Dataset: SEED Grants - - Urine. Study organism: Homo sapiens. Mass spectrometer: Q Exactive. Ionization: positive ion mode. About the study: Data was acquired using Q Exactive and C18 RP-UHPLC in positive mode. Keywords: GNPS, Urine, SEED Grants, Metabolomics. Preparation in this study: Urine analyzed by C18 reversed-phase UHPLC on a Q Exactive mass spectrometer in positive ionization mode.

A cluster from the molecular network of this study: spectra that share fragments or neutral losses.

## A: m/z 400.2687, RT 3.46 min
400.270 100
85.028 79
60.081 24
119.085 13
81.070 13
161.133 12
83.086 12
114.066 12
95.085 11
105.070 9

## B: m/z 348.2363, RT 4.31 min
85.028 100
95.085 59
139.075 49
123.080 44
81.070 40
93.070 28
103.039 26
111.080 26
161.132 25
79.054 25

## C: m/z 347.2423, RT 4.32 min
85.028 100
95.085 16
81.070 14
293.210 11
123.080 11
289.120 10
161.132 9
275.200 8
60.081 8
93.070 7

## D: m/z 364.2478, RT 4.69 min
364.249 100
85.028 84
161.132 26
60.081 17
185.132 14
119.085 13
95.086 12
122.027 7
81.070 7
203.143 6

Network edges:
A - D: 36.021 (+H4O2)
A - C: 53.026 (+C3H3N)
B - C: 0.994 (+N -CH)

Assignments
A: acylcarnitine; CAR 14:2;O2; C21H37NO6; [M+H]+.
D: Ion formula C21H34NO4+; adduct and structure open. (p = 1.00)
C: Likely formula C18H34O6 ([M+H]+, ion C18H35O6+).
B: Likely formula C17H30O6 ([M+NH4]+, ion C17H34NO6+).
